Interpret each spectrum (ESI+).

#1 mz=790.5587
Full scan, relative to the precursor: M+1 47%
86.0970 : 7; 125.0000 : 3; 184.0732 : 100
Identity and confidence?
Likely formula C42H80NO10P ([M+H]+, ion C42H81NO10P+). Estimated probability 0.94. Retention time: 2.3 min. CE 30.
Peaks: 86.0970 = C5H12N+; 184.0732 = C5H15NO4P+

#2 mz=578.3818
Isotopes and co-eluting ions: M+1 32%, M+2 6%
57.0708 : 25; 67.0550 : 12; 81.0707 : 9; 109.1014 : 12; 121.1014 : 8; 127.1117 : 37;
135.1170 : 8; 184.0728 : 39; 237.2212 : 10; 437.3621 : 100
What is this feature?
Composition C29H57NO8P+; not identified further. Class: Glycerophospholipids. Estimated probability 1.00. Retention time: 2.3 min. CE 30.
Peaks: 57.0708 = C4H9+; 67.0550 = C5H7+; 81.0707 = C6H9+; 109.1014 = C8H13+; 121.1014 = C9H13+; 127.1117 = C8H15O+; 135.1170 = C10H15+; 184.0728 = C9H12O4+•; 237.2212 = C16H29O+; 437.3621 = C27H49O4+

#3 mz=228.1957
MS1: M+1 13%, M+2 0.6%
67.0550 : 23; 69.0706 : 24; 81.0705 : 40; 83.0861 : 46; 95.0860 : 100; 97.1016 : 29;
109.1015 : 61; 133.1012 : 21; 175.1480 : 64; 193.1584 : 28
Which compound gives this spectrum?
Composition C13H26NO2+; not identified further. Class: Fatty Acyls. Estimated probability 1.00. Retention time: 2.3 min. CE 30.
Peaks: 67.0550 = C5H7+; 69.0706 = C5H9+; 81.0705 = C6H9+; 83.0861 = C6H11+; 95.0860 = C7H11+; 97.1016 = C7H13+; 109.1015 = C8H13+; 133.1012 = C10H13+ (loss of C3H13NO2); 175.1480 = C13H19+ (loss of 2 H2O + NH3); 193.1584 = C13H21O+ (loss of H2O + NH3)

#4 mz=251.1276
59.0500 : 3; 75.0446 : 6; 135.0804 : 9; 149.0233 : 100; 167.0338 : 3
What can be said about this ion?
Likely formula C14H18O4 ([M+H]+, ion C14H19O4+). Estimated probability 1.00. Retention time: 2.4 min. CE 30.
Possible structures for C14H18O4 [M+H]+ (probability): Diisopropyl phthalate, CC(C)OC(=O)c1ccccc1C(=O)OC(C)C, p=17%; Dipropyl phthalate, CCCOC(=O)c1ccccc1C(=O)OCCC, p=7%; not listed, p=76%
Peaks: 75.0446 = C3H7O2+; 135.0804 = C9H11O+; 149.0233 = C8H5O3+

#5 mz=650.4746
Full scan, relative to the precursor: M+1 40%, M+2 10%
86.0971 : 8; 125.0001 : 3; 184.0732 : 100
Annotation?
Composition C34H69NO8P+; not identified further. Estimated probability 1.00. Retention time: 2.6 min. CE 30.
Peaks: 86.0971 = C5H12N+; 184.0732 = C5H15NO4P+

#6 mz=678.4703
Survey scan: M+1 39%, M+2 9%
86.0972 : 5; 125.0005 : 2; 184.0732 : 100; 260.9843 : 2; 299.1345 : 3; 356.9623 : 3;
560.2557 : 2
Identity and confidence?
Composition C35H69NO9P+; not identified further. Estimated probability 0.98. Retention time: 2.1 min. CE 30.
Peaks: 86.0972 = C5H12N+; 184.0732 = C5H15NO4P+

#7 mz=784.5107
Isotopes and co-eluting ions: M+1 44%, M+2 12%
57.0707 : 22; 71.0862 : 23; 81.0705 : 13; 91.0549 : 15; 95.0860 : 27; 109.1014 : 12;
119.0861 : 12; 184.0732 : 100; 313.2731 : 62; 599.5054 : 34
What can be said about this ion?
Lipid: PS 36:4 (C42H74NO10P, [M+H]+). Retention time: 2.7 min. CE 30.
Peaks: 57.0707 = C4H9+; 71.0862 = C5H11+; 81.0705 = C6H9+; 91.0549 = C7H7+; 95.0860 = C7H11+; 109.1014 = C8H13+; 119.0861 = C9H11+; 599.5054 = C39H67O4+

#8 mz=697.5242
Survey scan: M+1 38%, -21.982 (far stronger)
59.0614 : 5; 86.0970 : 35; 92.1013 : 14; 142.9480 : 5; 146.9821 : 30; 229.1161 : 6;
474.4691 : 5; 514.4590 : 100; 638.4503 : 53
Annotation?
Lipid SM 32:1;O2 (C37H75N2O6P, [M+Na]+); chains and positions are not fixed. Estimated probability 0.96. Retention time: 2.7 min. CE 30.
Peaks: 59.0614 = C2H7N2+; 86.0970 = C5H12N+; 146.9821 = C2H5NaO4P+; 474.4691 = C32H60NO+; 514.4590 = C32H61NNaO2+

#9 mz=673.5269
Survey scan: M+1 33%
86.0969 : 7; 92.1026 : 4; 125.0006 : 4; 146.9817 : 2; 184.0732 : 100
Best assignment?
Likely formula C37H73N2O6P ([M+H]+, ion C37H74N2O6P+). Estimated probability 0.99. Retention time: 2.6 min. CE 30.
Peaks: 86.0969 = C5H12N+; 184.0732 = C5H15NO4P+

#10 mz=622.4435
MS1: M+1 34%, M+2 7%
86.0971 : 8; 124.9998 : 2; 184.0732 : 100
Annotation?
Composition C32H65NO8P+; not identified further. Class: Glycerophospholipids. Estimated probability 1.00. Retention time: 2.4 min. CE 30.
Peaks: 86.0971 = C5H12N+; 184.0732 = C5H15NO4P+

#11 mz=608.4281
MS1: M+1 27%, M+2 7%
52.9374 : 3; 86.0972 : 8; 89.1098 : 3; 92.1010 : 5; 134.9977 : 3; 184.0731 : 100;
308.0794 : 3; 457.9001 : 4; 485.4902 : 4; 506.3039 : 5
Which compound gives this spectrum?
Lipid PC 23:0 (C31H62NO8P, [M+H]+); chains and positions are not fixed. Estimated probability 0.97. Retention time: 2.3 min. CE 30.
Peaks: 86.0972 = C5H12N+; 184.0731 = C5H15NO4P+

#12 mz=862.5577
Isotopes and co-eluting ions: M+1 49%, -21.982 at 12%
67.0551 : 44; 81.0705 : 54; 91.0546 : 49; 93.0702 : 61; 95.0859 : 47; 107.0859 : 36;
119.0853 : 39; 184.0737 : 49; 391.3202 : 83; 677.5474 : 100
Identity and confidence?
PS 42:7, C48H80NO10P, [M+H]+; phosphatidylserine by its class-specific fragments. Retention time: 2.8 min. CE 30.
Peaks: 67.0551 = C5H7+; 81.0705 = C6H9+; 91.0546 = C7H7+; 93.0702 = C7H9+; 95.0859 = C7H11+; 107.0859 = C8H11+; 119.0853 = C9H11+; 391.3202 = C25H43O3+

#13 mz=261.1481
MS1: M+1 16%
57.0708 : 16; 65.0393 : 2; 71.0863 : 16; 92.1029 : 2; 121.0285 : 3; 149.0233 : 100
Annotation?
Composition C16H21O3+; not identified further. Class: Benzene and substituted derivatives. Estimated probability 1.00. Retention time: 2.5 min. CE 30.
Peaks: 57.0708 = C4H9+; 71.0863 = C5H11+; 149.0233 = C8H5O3+

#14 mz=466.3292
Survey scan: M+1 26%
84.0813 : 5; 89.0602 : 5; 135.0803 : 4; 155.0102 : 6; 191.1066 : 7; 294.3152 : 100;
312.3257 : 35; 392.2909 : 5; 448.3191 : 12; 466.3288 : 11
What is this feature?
Likely formula C23H48NO6P ([M+H]+, ion C23H49NO6P+). Class: Glycerophospholipids. Estimated probability 0.95. Retention time: 2.1 min. CE 30.
Peaks: 84.0813 = C5H10N+; 155.0102 = C3H8O5P+; 191.1066 = C12H15O2+; 294.3152 = C20H40N+; 312.3257 = C20H42NO+; 448.3191 = C23H47NO5P+ (loss of H2O); 466.3288 = precursor

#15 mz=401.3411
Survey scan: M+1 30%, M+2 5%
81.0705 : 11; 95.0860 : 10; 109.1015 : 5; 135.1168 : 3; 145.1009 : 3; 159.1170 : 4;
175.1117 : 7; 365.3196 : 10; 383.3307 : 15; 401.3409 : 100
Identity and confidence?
C27H44O2, seen as [M+H]+. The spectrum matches 7-Oxocholesterol, CC(C)CCCC(C)C1CCC2C3C(=O)C=C4CC(O)CCC4(C)C3CCC12C (MSI level 2). Retention time: 2.4 min. CE 30.
Peaks: 81.0705 = C6H9+; 95.0860 = C7H11+; 109.1015 = C8H13+; 135.1168 = C10H15+; 145.1009 = C11H13+; 159.1170 = C12H15+; 175.1117 = C12H15O+; 365.3196 = C27H41+ (loss of 2 H2O); 383.3307 = C27H43O+ (loss of H2O); 401.3409 = precursor

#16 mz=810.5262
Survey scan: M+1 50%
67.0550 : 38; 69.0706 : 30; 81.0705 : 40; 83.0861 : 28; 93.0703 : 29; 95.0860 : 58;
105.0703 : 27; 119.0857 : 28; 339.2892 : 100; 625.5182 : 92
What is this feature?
[M+H]+ of PS 38:5, C44H76NO10P (rule-based lipid annotation). Retention time: 2.7 min. CE 30.
Peaks: 67.0550 = C5H7+; 69.0706 = C5H9+; 81.0705 = C6H9+; 83.0861 = C6H11+; 93.0703 = C7H9+; 95.0860 = C7H11+; 105.0703 = C8H9+; 119.0857 = C9H11+; 339.2892 = C21H39O3+

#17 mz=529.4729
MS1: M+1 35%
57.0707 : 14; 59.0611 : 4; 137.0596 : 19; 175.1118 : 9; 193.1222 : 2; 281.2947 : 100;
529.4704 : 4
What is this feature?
Formula only (level 4): C34H60N2O2, [M+H]+. Retention time: 2.1 min. CE 30.
Peaks: 57.0707 = C4H9+; 59.0611 = C2H7N2+; 137.0596 = C8H9O2+; 175.1118 = C12H15O+; 281.2947 = C18H37N2+; 529.4704 = precursor

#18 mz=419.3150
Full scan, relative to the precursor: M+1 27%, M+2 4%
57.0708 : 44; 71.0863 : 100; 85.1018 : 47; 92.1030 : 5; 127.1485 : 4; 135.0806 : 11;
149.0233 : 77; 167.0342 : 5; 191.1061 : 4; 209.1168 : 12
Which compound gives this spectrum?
Formula only (level 4): C26H42O4, [M+H]+. Retention time: 2.6 min. CE 30.
Peaks: 57.0708 = C4H9+; 71.0863 = C5H11+; 85.1018 = C6H13+; 135.0806 = C9H11O+; 149.0233 = C8H5O3+; 167.0342 = C8H7O4+

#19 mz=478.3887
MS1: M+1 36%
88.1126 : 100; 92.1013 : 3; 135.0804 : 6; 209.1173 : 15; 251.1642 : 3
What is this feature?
Ion formula probably C29H52NO4+. Estimated probability 0.86. Retention time: 2.4 min. CE 30.
Peaks: 88.1126 = C5H14N+; 135.0804 = C9H11O+; 209.1173 = C12H17O3+

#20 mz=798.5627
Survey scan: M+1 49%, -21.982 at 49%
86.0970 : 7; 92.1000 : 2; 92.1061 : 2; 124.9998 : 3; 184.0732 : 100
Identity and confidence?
Lipid PC 36:4;O (C44H80NO9P, [M+H]+); chains and positions are not fixed. Estimated probability 0.97. Retention time: 2.6 min. CE 30.
Peaks: 86.0970 = C5H12N+; 184.0732 = C5H15NO4P+

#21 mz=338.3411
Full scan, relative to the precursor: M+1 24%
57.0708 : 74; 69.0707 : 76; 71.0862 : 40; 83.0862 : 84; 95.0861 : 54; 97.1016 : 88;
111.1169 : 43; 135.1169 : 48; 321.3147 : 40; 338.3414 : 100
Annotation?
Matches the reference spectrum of FA 22:1 amide: C22H43NO, ion [M+H]+. Retention time: 2.6 min. CE 30.
Peaks: 57.0708 = C4H9+; 69.0707 = C5H9+; 71.0862 = C5H11+; 83.0862 = C6H11+; 95.0861 = C7H11+; 97.1016 = C7H13+; 111.1169 = C8H15+; 135.1169 = C10H15+; 321.3147 = C22H41O+ (loss of NH3); 338.3414 = precursor

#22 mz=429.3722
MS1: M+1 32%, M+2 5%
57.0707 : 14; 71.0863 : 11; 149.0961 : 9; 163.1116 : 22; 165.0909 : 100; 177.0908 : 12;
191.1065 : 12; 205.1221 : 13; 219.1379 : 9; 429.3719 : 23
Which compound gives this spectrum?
Composition C29H49O2+; not identified further. Estimated probability 0.99. Retention time: 2.8 min. CE 30.
Peaks: 57.0707 = C4H9+; 71.0863 = C5H11+; 149.0961 = C10H13O+; 163.1116 = C11H15O+; 165.0909 = C10H13O2+; 177.0908 = C11H13O2+; 191.1065 = C12H15O2+; 205.1221 = C13H17O2+; 219.1379 = C14H19O2+; 429.3719 = precursor

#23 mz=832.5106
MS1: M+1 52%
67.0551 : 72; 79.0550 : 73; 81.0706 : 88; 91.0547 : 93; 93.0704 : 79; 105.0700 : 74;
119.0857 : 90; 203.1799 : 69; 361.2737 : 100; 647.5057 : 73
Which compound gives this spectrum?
Fragments are those of a phosphatidylserine. Mass fits PS 40:8, C46H74NO10P, as [M+H]+. Retention time: 2.6 min. CE 30.
Peaks: 67.0551 = C5H7+; 79.0550 = C6H7+; 81.0706 = C6H9+; 91.0547 = C7H7+; 93.0704 = C7H9+; 105.0700 = C8H9+; 119.0857 = C9H11+; 203.1799 = C15H23+; 361.2737 = C23H37O3+

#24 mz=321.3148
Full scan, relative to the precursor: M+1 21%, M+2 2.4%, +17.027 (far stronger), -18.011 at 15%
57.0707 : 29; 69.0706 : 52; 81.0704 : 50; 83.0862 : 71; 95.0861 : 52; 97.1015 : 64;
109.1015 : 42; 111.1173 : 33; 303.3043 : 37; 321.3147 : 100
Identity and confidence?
Composition C22H41O+; not identified further. Estimated probability 1.00. Retention time: 2.6 min. CE 30.
Peaks: 57.0707 = C4H9+; 69.0706 = C5H9+; 81.0704 = C6H9+; 83.0862 = C6H11+; 95.0861 = C7H11+; 97.1015 = C7H13+; 109.1015 = C8H13+; 111.1173 = C8H15+; 303.3043 = C22H39+ (loss of H2O); 321.3147 = precursor

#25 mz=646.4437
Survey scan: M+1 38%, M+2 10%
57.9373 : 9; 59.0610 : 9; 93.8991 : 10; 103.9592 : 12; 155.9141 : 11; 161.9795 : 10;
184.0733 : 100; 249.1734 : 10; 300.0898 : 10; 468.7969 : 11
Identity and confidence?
phosphatidylcholine; PC 26:2; C34H64NO8P; [M+H]+. Retention time: 2.3 min. CE 30.
Peaks: 184.0733 = C5H15NO4P+; 249.1734 = C15H23NO2+•

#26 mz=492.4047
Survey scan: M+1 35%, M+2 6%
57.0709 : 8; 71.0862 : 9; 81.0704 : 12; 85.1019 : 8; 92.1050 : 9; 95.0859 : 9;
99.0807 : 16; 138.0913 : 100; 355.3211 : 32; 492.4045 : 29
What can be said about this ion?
Ion formula probably C30H54NO4+. Estimated probability 0.54. Retention time: 2.4 min. CE 30.
Peaks: 57.0709 = C4H9+; 71.0862 = C5H11+; 81.0704 = C6H9+; 85.1019 = C6H13+; 95.0859 = C7H11+; 99.0807 = C6H11O+; 138.0913 = C8H12NO+; 355.3211 = C22H43O3+; 492.4045 = precursor

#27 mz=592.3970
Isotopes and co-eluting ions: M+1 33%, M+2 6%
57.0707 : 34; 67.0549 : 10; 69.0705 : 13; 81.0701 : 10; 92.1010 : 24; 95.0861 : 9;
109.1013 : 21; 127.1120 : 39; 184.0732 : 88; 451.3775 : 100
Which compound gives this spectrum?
Composition C30H59NO8P+; not identified further. Class: Glycerophospholipids. Estimated probability 1.00. Retention time: 2.4 min. CE 30.
Peaks: 57.0707 = C4H9+; 67.0549 = C5H7+; 69.0705 = C5H9+; 81.0701 = C6H9+; 95.0861 = C7H11+; 109.1013 = C8H13+; 127.1120 = C8H15O+; 184.0732 = C5H15NO4P+; 451.3775 = C28H51O4+

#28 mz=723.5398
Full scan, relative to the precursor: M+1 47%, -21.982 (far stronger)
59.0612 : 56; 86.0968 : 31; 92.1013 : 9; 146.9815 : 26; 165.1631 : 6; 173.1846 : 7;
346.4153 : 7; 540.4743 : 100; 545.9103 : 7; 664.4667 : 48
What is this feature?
Lipid SM 34:2;O2 (C39H77N2O6P, [M+Na]+); chains and positions are not fixed. Estimated probability 0.94. Retention time: 2.7 min. CE 30.
Peaks: 59.0612 = C2H7N2+; 86.0968 = C5H12N+; 540.4743 = C34H63NNaO2+; 664.4667 = C36H68NNaO6P+ (loss of C3H9N)

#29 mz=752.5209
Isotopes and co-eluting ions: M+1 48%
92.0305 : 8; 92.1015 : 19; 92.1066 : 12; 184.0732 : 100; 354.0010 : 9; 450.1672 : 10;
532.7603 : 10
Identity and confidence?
Composition C40H76NNaO8P+; not identified further. Class: Glycerophospholipids. Another ion of the same compound would help confirm this. Estimated probability 0.90. Retention time: 2.7 min. CE 30.

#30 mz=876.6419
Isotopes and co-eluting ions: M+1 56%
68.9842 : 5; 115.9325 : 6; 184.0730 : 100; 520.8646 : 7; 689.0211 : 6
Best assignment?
Level 4: C51H91NO8P+. Retention time: 2.5 min. CE 30.
Peaks: 184.0730 = C5H15NO4P+

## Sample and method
Source: Homo sapiens
MS platform: Thermo Q Exactive Orbitrap
Method: lipidomics, positive mode
Material: cultured CD34+-derived reticulocytes
Extract: MeOH:MeCN:H2O (5:3:2)
Title: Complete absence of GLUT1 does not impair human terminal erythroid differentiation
